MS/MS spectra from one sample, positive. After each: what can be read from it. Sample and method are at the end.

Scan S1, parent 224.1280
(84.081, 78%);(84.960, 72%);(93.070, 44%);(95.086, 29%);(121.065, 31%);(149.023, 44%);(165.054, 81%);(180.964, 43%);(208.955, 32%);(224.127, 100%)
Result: Composition C12H18NO3+; not identified further. (p = 0.94). Retention time: 796 s.
Annotated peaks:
224.127 = C12H18NO3+ precursor
165.054 = C9H9O3+
121.065 = C8H9O+
95.086 = C7H11+
93.070 = C7H9+
84.081 = C5H10N+

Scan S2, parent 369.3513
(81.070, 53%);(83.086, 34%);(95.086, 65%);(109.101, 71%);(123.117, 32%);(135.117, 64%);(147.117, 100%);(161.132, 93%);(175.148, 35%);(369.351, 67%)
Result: Composition C27H45+; not identified further. (p = 1.00). Retention time: 815 s.
Annotated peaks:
369.351 = C27H45+ precursor
175.148 = C13H19+
161.132 = C12H17+
147.117 = C11H15+
135.117 = C10H15+
123.117 = C9H15+
109.101 = C8H13+
95.086 = C7H11+
83.086 = C6H11+
81.070 = C6H9+
Chance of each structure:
Cholestan-3-One, CC(C)CCCC(C)C1CCC2C3CCC4CC(=O)CCC4(C)C3CCC12C as [M+H-H2O]+: 0.18
5-beta-cholestan-3-beta,6-beta-diol, CC(C)CCCC(C)C1CCC2C3CC(O)C4CC(O)CCC4(C)C3CCC12C as [M+H-2H2O]+: 0.07
5beta-cholestane-3alpha,7alpha-diol, CC(C)CCCC(C)C1CCC2C3C(O)CC4CC(O)CCC4(C)C3CCC12C as [M+H-2H2O]+: 0.06
5alpha-Hydroxycholesterol, CC(C)CCCC(C)C1CCC2C3CCC4(O)CC(O)CCC4(C)C3CCC12C as [M+H-2H2O]+: 0.06
CC(C)CCCC(C)C1CCC2C3CCC4CC(O)CC(O)C4(C)C3CCC12C as [M+H-2H2O]+: 0.05
other: 0.58

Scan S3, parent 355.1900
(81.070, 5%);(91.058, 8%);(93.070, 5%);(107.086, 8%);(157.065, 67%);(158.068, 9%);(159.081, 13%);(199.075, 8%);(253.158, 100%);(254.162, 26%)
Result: Ion C22H27O4+, likely [M+H]+ of C22H26O4; structure open. (p = 0.99). Retention time: 819 s.
Annotated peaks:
253.158 = C18H21O+
199.075 = C13H11O2+
159.081 = C11H11O+
157.065 = C11H9O+
107.086 = C8H11+
93.070 = C7H9+
81.070 = C6H9+
Chance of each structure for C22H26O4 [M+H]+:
CC(=O)Oc1ccc2c(c1)CCC1C2=CCC2(C)C(OC(C)=O)CCC12: 0.37
other: 0.63

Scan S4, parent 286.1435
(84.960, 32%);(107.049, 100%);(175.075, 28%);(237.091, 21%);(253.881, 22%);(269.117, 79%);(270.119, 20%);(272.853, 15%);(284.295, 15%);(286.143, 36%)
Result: Composition C17H20NO3+; not identified further. (p = 1.00). Retention time: 819 s.
Annotated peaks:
286.143 = C17H20NO3+ precursor
269.117 = C17H17O3+
237.091 = C16H13O2+
175.075 = C11H11O2+
107.049 = C7H7O+

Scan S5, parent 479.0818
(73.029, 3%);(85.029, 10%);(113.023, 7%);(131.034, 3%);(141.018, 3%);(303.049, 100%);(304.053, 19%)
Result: [M+H]+ of C21H18O13: Quercetin-3-O-glucuronide, O=C(O)C1OC(Oc2c(-c3ccc(O)c(O)c3)oc3cc(O)cc(O)c3c2=O)C(O)C(O)C1O, or an isomer much like it. (p = 0.92). Retention time: 829 s.
Annotated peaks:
303.049 = C15H11O7+
113.023 = C5H5O3+
85.029 = C4H5O2+
Chance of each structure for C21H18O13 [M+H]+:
Quercetin-3-O-glucuronide, O=C(O)C1OC(Oc2c(-c3ccc(O)c(O)c3)oc3cc(O)cc(O)c3c2=O)C(O)C(O)C1O: 0.43
other: 0.57

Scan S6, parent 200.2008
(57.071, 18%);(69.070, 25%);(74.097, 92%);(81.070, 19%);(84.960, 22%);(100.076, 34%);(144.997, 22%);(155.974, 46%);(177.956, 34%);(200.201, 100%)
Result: Composition C12H26NO+; not identified further. (p = 1.00). Retention time: 809 s.
Annotated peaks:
200.201 = C12H26NO+ precursor
81.070 = C6H9+
69.070 = C5H9+
57.071 = C4H9+

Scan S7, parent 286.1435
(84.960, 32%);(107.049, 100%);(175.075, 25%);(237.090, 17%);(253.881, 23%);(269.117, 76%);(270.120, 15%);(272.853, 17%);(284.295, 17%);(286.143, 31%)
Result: Composition C17H20NO3+; not identified further. (p = 1.00). Retention time: 805 s.
Annotated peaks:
286.143 = C17H20NO3+ precursor
269.117 = C17H17O3+
175.075 = C11H11O2+
107.049 = C7H7O+

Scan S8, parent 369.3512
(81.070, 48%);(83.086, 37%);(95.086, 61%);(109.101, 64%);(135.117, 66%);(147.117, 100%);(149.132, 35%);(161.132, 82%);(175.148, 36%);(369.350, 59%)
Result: Composition C27H45+; not identified further. (p = 1.00). Retention time: 794 s.
Annotated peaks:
369.350 = C27H45+ precursor
175.148 = C13H19+
161.132 = C12H17+
149.132 = C11H17+
147.117 = C11H15+
135.117 = C10H15+
109.101 = C8H13+
95.086 = C7H11+
83.086 = C6H11+
81.070 = C6H9+

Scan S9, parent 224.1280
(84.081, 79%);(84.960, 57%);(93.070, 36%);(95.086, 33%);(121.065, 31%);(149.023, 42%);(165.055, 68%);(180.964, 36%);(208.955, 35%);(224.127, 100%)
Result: Composition C12H18NO3+; not identified further. (p = 0.94). Retention time: 817 s.
Annotated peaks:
224.127 = C12H18NO3+ precursor
165.055 = C9H9O3+
121.065 = C8H9O+
95.086 = C7H11+
93.070 = C7H9+
84.081 = C5H10N+

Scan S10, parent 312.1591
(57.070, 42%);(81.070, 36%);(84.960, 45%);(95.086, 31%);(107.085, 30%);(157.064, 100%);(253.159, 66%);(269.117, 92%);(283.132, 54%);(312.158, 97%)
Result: Composition C19H22NO3+; not identified further. (p = 0.99). Retention time: 817 s.
Annotated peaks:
312.158 = C19H22NO3+ precursor
269.117 = C17H17O3+
253.159 = C18H21O+
157.064 = C11H9O+
107.085 = C8H11+
95.086 = C7H11+
81.070 = C6H9+
57.070 = C4H9+

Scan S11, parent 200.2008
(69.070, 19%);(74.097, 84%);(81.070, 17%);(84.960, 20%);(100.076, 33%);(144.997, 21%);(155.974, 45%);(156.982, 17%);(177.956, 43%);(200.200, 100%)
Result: Composition C12H26NO+; not identified further. (p = 1.00). Retention time: 822 s.
Annotated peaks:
200.200 = C12H26NO+ precursor
81.070 = C6H9+
69.070 = C5H9+

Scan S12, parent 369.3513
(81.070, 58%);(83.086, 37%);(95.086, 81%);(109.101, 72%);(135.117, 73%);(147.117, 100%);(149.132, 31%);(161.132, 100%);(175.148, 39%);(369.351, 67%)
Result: Composition C27H45+; not identified further. Likely class: Steroids and steroid derivatives. (p = 1.00). Retention time: 805 s.
Annotated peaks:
369.351 = C27H45+ precursor
175.148 = C13H19+
161.132 = C12H17+
149.132 = C11H17+
147.117 = C11H15+
135.117 = C10H15+
109.101 = C8H13+
95.086 = C7H11+
83.086 = C6H11+
81.070 = C6H9+

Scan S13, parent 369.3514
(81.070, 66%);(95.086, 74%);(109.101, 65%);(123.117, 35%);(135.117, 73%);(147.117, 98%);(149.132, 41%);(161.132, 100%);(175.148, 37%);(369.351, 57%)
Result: Composition C27H45+; not identified further. (p = 1.00). Retention time: 825 s.
Annotated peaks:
369.351 = C27H45+ precursor
175.148 = C13H19+
161.132 = C12H17+
149.132 = C11H17+
147.117 = C11H15+
135.117 = C10H15+
123.117 = C9H15+
109.101 = C8H13+
95.086 = C7H11+
81.070 = C6H9+

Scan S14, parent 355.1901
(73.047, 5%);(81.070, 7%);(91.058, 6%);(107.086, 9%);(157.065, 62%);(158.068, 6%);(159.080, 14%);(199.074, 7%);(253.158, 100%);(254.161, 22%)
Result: Ion C22H27O4+, likely [M+H]+ of C22H26O4; structure open. Likely class: Steroids and steroid derivatives. (p = 0.99). Retention time: 797 s.
Annotated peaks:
253.158 = C18H21O+
159.080 = C11H11O+
157.065 = C11H9O+
107.086 = C8H11+
81.070 = C6H9+
Chance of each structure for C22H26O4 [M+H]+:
CC(=O)Oc1ccc2c(c1)CCC1C2=CCC2(C)C(OC(C)=O)CCC12: 0.37
other: 0.63

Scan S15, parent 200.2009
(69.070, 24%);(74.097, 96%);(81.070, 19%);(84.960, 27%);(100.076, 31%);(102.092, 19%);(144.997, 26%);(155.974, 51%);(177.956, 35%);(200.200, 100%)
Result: Composition C12H26NO+; not identified further. (p = 1.00). Retention time: 833 s.
Annotated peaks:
200.200 = C12H26NO+ precursor
81.070 = C6H9+
69.070 = C5H9+

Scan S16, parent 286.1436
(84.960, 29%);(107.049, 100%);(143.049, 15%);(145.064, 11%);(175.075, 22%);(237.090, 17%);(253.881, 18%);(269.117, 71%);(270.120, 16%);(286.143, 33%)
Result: Composition C17H20NO3+; not identified further. (p = 1.00). Retention time: 830 s.
Annotated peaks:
286.143 = C17H20NO3+ precursor
269.117 = C17H17O3+
175.075 = C11H11O2+
145.064 = C10H9O+
143.049 = C10H7O+
107.049 = C7H7O+

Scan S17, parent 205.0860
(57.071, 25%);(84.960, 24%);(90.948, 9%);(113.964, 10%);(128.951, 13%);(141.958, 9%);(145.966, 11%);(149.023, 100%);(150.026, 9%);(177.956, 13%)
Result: Composition C12H13O3+; not identified further. (p = 0.90). Retention time: 795 s.
Annotated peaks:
149.023 = C8H5O3+
57.071 = C4H9+
Chance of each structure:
Monobutyl phthalate, CCCCOC(=O)c1ccccc1C(=O)O as [M+H-H2O]+: 0.25
3-ethyl-2,3-dihydrofuro[2,3-h][1,4]benzodioxine, CCC1COc2c(ccc3occc23)O1 as [M+H]+: 0.04
other: 0.71

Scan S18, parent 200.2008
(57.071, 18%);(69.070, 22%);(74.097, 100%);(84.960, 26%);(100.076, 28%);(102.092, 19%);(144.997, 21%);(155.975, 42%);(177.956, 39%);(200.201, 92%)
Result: Composition C12H26NO+; not identified further. (p = 1.00). Retention time: 797 s.
Annotated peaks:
200.201 = C12H26NO+ precursor
69.070 = C5H9+
57.071 = C4H9+

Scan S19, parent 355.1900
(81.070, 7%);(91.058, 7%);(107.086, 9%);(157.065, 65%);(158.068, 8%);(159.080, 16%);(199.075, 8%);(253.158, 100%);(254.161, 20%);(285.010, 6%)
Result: Ion C22H27O4+, likely [M+H]+ of C22H26O4; structure open. (p = 0.99). Retention time: 830 s.
Annotated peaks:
253.158 = C18H21O+
199.075 = C13H11O2+
159.080 = C11H11O+
157.065 = C11H9O+
107.086 = C8H11+
81.070 = C6H9+
Chance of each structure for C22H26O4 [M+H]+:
CC(=O)Oc1ccc2c(c1)CCC1C2=CCC2(C)C(OC(C)=O)CCC12: 0.37
other: 0.63

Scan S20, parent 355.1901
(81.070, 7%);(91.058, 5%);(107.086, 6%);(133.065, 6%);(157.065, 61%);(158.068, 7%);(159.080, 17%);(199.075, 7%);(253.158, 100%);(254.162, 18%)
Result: Ion C22H27O4+, likely [M+H]+ of C22H26O4; structure open. Likely class: Steroids and steroid derivatives. (p = 0.99). Retention time: 808 s.
Annotated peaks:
253.158 = C18H21O+
199.075 = C13H11O2+
159.080 = C11H11O+
157.065 = C11H9O+
133.065 = C9H9O+
107.086 = C8H11+
81.070 = C6H9+
Chance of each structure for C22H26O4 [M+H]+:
CC(=O)Oc1ccc2c(c1)CCC1C2=CCC2(C)C(OC(C)=O)CCC12: 0.37
other: 0.63

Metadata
Sample origin: Nelumbo nucifera
MS platform: Q Exactive
Study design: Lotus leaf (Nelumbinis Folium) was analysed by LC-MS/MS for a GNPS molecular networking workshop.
Method: Q Exactive
Material: leaf
Study: Workshop molecular network
